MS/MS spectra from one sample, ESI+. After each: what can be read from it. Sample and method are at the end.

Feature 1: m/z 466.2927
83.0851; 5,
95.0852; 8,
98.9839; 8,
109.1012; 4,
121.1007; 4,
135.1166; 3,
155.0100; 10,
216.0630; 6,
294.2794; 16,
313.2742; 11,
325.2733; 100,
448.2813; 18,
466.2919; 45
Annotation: Fragments are those of a lysophosphatidylethanolamine. Mass fits LPE 17:1, C22H44NO7P, as [M+H]+. Retention 754 s.
Assigned peaks: m/z 466.2919 C22H45NO7P+ precursor; m/z 448.2813 C22H43NO6P+; m/z 325.2733 C20H37O3+; m/z 313.2742 C19H37O3+; m/z 294.2794 C19H36NO+; m/z 216.0630 C5H15NO6P+; m/z 155.0100 C3H8O5P+; m/z 98.9839 H4O4P+; m/z 95.0852 C7H11+; m/z 83.0851 C6H11+

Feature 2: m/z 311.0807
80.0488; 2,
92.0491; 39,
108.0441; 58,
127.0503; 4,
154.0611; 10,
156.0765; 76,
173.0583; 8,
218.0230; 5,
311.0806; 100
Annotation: Level 2: Sulfadimethoxine | C12H14N4O4S | [M+H]+ | COc1cc(NS(=O)(=O)c2ccc(N)cc2)nc(OC)n1 Regioisomers cannot be ruled out by MS2. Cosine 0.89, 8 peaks. Retention 424 s.
Assigned peaks: m/z 311.0806 C12H15N4O4S+ precursor; m/z 218.0230 C6H8N3O4S+ (piece *S(=O)(=O)Nc1cc(OC)nc(OC)n1); m/z 173.0583 C9H7N3O+•; m/z 156.0765 C6H10N3O2+ (piece *Nc1cc(OC)nc(OC)n1); m/z 154.0611 C6H8N3O2+ (piece *Nc1cc(OC)nc(OC)n1); m/z 127.0503 C5H7N2O2+; m/z 108.0441 C6H6NO+; m/z 92.0491 C6H6N+ (piece *c1ccc(N)cc1); m/z 80.0488 C5H6N+

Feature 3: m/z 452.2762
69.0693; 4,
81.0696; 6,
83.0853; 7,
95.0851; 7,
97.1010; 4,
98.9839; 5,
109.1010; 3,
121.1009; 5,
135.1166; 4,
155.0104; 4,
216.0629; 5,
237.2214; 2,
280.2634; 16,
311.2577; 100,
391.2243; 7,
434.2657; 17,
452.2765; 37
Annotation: Level 3: LPE 16:1 | C21H42NO7P | [M+H]+. Retention 722 s.
Assigned peaks: m/z 452.2765 C21H43NO7P+ precursor; m/z 434.2657 C21H41NO6P+; m/z 391.2243 C19H36O6P+; m/z 311.2577 C19H35O3+; m/z 280.2634 C18H34NO+; m/z 216.0629 C5H15NO6P+; m/z 98.9839 H4O4P+; m/z 97.1010 C7H13+; m/z 95.0851 C7H11+; m/z 83.0853 C6H11+; m/z 81.0696 C6H9+

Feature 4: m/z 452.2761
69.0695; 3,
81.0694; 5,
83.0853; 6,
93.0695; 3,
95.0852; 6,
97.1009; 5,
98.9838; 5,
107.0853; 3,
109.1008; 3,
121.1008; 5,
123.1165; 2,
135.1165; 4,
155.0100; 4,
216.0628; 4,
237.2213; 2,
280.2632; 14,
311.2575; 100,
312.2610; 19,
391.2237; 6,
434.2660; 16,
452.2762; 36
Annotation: Lipid: LPE 16:1 (C21H42NO7P, [M+H]+). Retention 708 s.
Assigned peaks: m/z 452.2762 C21H43NO7P+ precursor; m/z 434.2660 C21H41NO6P+; m/z 391.2237 C19H36O6P+; m/z 311.2575 C19H35O3+; m/z 280.2632 C18H34NO+; m/z 216.0628 C5H15NO6P+; m/z 98.9838 H4O4P+; m/z 97.1009 C7H13+; m/z 95.0852 C7H11+; m/z 83.0853 C6H11+; m/z 81.0694 C6H9+

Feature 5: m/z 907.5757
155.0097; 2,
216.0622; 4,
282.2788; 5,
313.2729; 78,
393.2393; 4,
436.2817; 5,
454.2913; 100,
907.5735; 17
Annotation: Composition C42H89N2O14P2+; not identified further. Class: Glycerophospholipids. Confidence 0.99. Retention 757 s.
Assigned peaks: m/z 907.5735 C42H89N2O14P2+ precursor; m/z 454.2913 C21H45NO7P+; m/z 436.2817 C21H43NO6P+; m/z 313.2729 C19H37O3+; m/z 282.2788 C18H36NO+; m/z 216.0622 C5H15NO6P+

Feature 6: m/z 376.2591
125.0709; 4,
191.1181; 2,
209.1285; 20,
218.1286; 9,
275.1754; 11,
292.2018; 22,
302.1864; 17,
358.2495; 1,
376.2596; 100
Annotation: Composition C21H34N3O3+; not identified further. Confidence 0.94. Retention 628 s.
Assigned peaks: m/z 376.2596 C21H34N3O3+ precursor; m/z 302.1864 C17H24N3O2+; m/z 292.2018 C16H26N3O2+; m/z 275.1754 C16H23N2O2+; m/z 218.1286 C12H16N3O+; m/z 209.1285 C11H17N2O2+; m/z 191.1181 C11H15N2O+; m/z 125.0709 C6H9N2O+

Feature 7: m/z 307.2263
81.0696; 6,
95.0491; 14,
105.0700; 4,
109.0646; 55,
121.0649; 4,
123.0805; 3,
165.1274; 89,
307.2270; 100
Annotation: Composition C19H31O3+; not identified further. Confidence 1.00. Retention 751 s.
Assigned peaks: m/z 307.2270 C19H31O3+ precursor; m/z 165.1274 C11H17O+; m/z 121.0649 C8H9O+; m/z 109.0646 C7H9O+; m/z 105.0700 C8H9+; m/z 95.0491 C6H7O+; m/z 81.0696 C6H9+

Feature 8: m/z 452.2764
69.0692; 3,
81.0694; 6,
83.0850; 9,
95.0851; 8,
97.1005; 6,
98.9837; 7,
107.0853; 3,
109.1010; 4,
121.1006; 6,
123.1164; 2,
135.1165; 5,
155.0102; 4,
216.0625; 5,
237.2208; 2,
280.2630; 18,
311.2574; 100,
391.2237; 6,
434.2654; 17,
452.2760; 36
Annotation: Level 3: LPE 16:1 | C21H42NO7P | [M+H]+. The chain is known only by its carbons and double bonds. Retention 723 s.
Assigned peaks: m/z 452.2760 C21H43NO7P+ precursor; m/z 434.2654 C21H41NO6P+; m/z 391.2237 C19H36O6P+; m/z 311.2574 C19H35O3+; m/z 280.2630 C18H34NO+; m/z 216.0625 C5H15NO6P+; m/z 155.0102 C3H8O5P+; m/z 98.9837 H4O4P+; m/z 97.1005 C7H13+; m/z 95.0851 C7H11+; m/z 83.0850 C6H11+; m/z 81.0694 C6H9+

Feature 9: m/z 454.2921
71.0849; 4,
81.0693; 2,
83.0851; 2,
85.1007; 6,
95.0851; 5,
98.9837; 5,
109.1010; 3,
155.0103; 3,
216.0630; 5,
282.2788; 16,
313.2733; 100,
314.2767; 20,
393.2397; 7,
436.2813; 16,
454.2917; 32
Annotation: Lipid: LPE 16:0 (C21H44NO7P, [M+H]+). The spectrum gives chain length, not branching or attachment site. Retention 758 s.
Assigned peaks: m/z 454.2917 C21H45NO7P+ precursor; m/z 436.2813 C21H43NO6P+; m/z 393.2397 C19H38O6P+; m/z 313.2733 C19H37O3+; m/z 282.2788 C18H36NO+; m/z 216.0630 C5H15NO6P+; m/z 98.9837 H4O4P+; m/z 95.0851 C7H11+; m/z 85.1007 C6H13+

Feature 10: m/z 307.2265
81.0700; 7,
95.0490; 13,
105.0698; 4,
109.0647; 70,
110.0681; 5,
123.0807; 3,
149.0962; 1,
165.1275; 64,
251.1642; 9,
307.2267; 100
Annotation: Composition C19H31O3+; not identified further. Confidence 1.00. Retention 753 s.
Assigned peaks: m/z 307.2267 C19H31O3+ precursor; m/z 251.1642 C15H23O3+; m/z 165.1275 C11H17O+; m/z 109.0647 C7H9O+; m/z 105.0698 C8H9+; m/z 95.0490 C6H7O+; m/z 81.0700 C6H9+

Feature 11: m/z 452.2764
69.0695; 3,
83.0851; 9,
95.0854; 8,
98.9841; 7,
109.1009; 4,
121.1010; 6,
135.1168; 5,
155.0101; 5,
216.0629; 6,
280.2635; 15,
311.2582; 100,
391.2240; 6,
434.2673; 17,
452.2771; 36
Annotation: [M+H]+ of LPE 16:1, C21H42NO7P (rule-based lipid annotation). Double-bond position and branching are not determined. Retention 725 s.
Assigned peaks: m/z 452.2771 C21H43NO7P+ precursor; m/z 434.2673 C21H41NO6P+; m/z 391.2240 C19H36O6P+; m/z 311.2582 C19H35O3+; m/z 280.2635 C18H34NO+; m/z 216.0629 C5H15NO6P+; m/z 155.0101 C3H8O5P+; m/z 109.1009 C8H13+; m/z 98.9841 H4O4P+; m/z 95.0854 C7H11+; m/z 83.0851 C6H11+

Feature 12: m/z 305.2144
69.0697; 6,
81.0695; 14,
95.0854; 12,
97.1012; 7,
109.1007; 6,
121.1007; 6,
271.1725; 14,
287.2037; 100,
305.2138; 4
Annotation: Ion C16H33O3S+, likely [M+H]+ of C16H32O3S; structure open. Confidence 0.70. Retention 665 s.
Assigned peaks: m/z 305.2138 C16H33O3S+ precursor; m/z 287.2037 C16H31O2S+; m/z 271.1725 C15H27O2S+; m/z 109.1007 C8H13+; m/z 97.1012 C7H13+; m/z 95.0854 C7H11+; m/z 81.0695 C6H9+; m/z 69.0697 C5H9+

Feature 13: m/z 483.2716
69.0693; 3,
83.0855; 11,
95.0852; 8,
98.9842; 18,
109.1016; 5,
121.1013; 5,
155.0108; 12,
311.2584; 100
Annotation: Ion C22H44O9P+, likely [M+H]+ of C22H43O9P; structure open. Class: Glycerophospholipids. Confidence 0.96. Retention 712 s.
Assigned peaks: m/z 311.2584 C19H35O3+; m/z 155.0108 C3H8O5P+; m/z 109.1016 C8H13+; m/z 98.9842 H4O4P+; m/z 95.0852 C7H11+; m/z 83.0855 C6H11+

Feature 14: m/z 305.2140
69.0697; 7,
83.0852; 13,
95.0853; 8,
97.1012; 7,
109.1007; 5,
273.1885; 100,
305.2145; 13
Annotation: Ion C16H33O3S+; neutral C16H32O3S, RDBE 1; structure open. Retention 728 s.
Assigned peaks: m/z 305.2145 C16H33O3S+ precursor; m/z 273.1885 C15H29O2S+; m/z 109.1007 C8H13+; m/z 97.1012 C7H13+; m/z 95.0853 C7H11+; m/z 83.0852 C6H11+; m/z 69.0697 C5H9+

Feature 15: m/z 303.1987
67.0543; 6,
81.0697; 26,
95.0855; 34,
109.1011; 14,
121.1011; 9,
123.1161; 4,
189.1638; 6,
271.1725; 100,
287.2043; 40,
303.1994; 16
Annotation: Precursor ion composition C16H31O3S+; no structure assigned. Retention 669 s.
Assigned peaks: m/z 303.1994 C16H31O3S+ precursor; m/z 271.1725 C15H27O2S+; m/z 189.1638 C14H21+; m/z 123.1161 C9H15+; m/z 109.1011 C8H13+; m/z 95.0855 C7H11+; m/z 81.0697 C6H9+; m/z 67.0543 C5H7+

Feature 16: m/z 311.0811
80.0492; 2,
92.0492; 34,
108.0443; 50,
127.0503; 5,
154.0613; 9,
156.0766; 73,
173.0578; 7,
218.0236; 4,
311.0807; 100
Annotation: Sulfadimethoxine, C12H14N4O4S, [M+H]+, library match (level 2). SMILES c1(NS(=O)(=O)c2ccc(N)cc2)cc(OC)nc(OC)n1. Retention 421 s.
Assigned peaks: m/z 311.0807 C12H15N4O4S+ precursor; m/z 218.0236 C6H8N3O4S+ (piece *S(=O)(=O)Nc1cc(OC)nc(OC)n1); m/z 156.0766 C6H10N3O2+ (piece *Nc1cc(OC)nc(OC)n1); m/z 154.0613 C6H8N3O2+ (piece *Nc1cc(OC)nc(OC)n1); m/z 127.0503 C5H7N2O2+; m/z 108.0443 C6H6NO+; m/z 92.0492 C6H6N+ (piece *c1ccc(N)cc1); m/z 80.0492 C5H6N+

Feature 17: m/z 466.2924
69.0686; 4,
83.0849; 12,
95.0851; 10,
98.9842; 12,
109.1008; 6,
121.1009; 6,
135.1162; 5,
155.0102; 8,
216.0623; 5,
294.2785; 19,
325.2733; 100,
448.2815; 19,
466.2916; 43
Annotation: Lipid: LPE 17:1 (C22H44NO7P, [M+H]+). Retention 756 s.
Assigned peaks: m/z 466.2916 C22H45NO7P+ precursor; m/z 448.2815 C22H43NO6P+; m/z 325.2733 C20H37O3+; m/z 294.2785 C19H36NO+; m/z 216.0623 C5H15NO6P+; m/z 155.0102 C3H8O5P+; m/z 109.1008 C8H13+; m/z 98.9842 H4O4P+; m/z 95.0851 C7H11+; m/z 83.0849 C6H11+

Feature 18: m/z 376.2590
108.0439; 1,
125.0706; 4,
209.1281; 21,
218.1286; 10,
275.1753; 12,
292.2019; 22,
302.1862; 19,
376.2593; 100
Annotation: Composition C21H34N3O3+; not identified further. Class: Benzene and substituted derivatives. Confidence 0.94. Retention 626 s.
Assigned peaks: m/z 376.2593 C21H34N3O3+ precursor; m/z 302.1862 C17H24N3O2+; m/z 292.2019 C16H26N3O2+; m/z 275.1753 C16H23N2O2+; m/z 218.1286 C12H16N3O+; m/z 209.1281 C11H17N2O2+; m/z 125.0706 C6H9N2O+

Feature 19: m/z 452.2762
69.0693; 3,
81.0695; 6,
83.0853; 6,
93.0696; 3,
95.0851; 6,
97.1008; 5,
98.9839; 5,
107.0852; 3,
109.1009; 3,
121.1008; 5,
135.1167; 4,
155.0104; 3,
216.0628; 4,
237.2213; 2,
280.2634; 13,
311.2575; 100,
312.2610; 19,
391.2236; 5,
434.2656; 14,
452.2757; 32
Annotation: [M+H]+ of LPE 16:1, C21H42NO7P (rule-based lipid annotation). Retention 706 s.
Assigned peaks: m/z 452.2757 C21H43NO7P+ precursor; m/z 434.2656 C21H41NO6P+; m/z 391.2236 C19H36O6P+; m/z 311.2575 C19H35O3+; m/z 280.2634 C18H34NO+; m/z 216.0628 C5H15NO6P+; m/z 98.9839 H4O4P+; m/z 97.1008 C7H13+; m/z 95.0851 C7H11+; m/z 83.0853 C6H11+; m/z 81.0695 C6H9+

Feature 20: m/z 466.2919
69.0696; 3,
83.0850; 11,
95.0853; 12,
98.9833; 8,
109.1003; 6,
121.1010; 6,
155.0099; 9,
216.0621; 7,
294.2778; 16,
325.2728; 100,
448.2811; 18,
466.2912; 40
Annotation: Level 3: LPE 17:1 | C22H44NO7P | [M+H]+. Retention 757 s.
Assigned peaks: m/z 466.2912 C22H45NO7P+ precursor; m/z 448.2811 C22H43NO6P+; m/z 325.2728 C20H37O3+; m/z 294.2778 C19H36NO+; m/z 216.0621 C5H15NO6P+; m/z 155.0099 C3H8O5P+; m/z 109.1003 C8H13+; m/z 98.9833 H4O4P+; m/z 95.0853 C7H11+; m/z 83.0850 C6H11+

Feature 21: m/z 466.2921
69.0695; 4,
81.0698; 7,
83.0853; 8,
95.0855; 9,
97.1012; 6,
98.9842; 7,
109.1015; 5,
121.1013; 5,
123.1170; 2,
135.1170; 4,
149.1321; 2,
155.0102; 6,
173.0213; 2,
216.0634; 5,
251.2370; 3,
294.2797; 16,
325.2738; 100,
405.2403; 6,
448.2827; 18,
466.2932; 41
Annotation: Lipid: LPE 17:1 (C22H44NO7P, [M+H]+). Retention 742 s.
Assigned peaks: m/z 466.2932 C22H45NO7P+ precursor; m/z 448.2827 C22H43NO6P+; m/z 405.2403 C20H38O6P+; m/z 325.2738 C20H37O3+; m/z 294.2797 C19H36NO+; m/z 216.0634 C5H15NO6P+; m/z 155.0102 C3H8O5P+; m/z 109.1015 C8H13+; m/z 98.9842 H4O4P+; m/z 97.1012 C7H13+; m/z 95.0855 C7H11+; m/z 83.0853 C6H11+; m/z 81.0698 C6H9+; m/z 69.0695 C5H9+

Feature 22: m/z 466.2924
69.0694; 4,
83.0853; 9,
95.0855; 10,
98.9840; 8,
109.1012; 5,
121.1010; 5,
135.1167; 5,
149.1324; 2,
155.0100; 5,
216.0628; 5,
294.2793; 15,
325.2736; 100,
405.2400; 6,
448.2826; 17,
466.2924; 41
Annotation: [M+H]+ of LPE 17:1, C22H44NO7P (rule-based lipid annotation). Retention 740 s.
Assigned peaks: m/z 466.2924 C22H45NO7P+ precursor; m/z 448.2826 C22H43NO6P+; m/z 405.2400 C20H38O6P+; m/z 325.2736 C20H37O3+; m/z 294.2793 C19H36NO+; m/z 216.0628 C5H15NO6P+; m/z 155.0100 C3H8O5P+; m/z 109.1012 C8H13+; m/z 98.9840 H4O4P+; m/z 95.0855 C7H11+; m/z 83.0853 C6H11+; m/z 69.0694 C5H9+

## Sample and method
Organism: Vibrio
Instrument: impact II
Preparation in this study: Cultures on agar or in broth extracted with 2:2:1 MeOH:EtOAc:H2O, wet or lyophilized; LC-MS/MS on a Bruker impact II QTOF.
Sample: medium: agar; strain: Of7-H2; extract: Wet
Project: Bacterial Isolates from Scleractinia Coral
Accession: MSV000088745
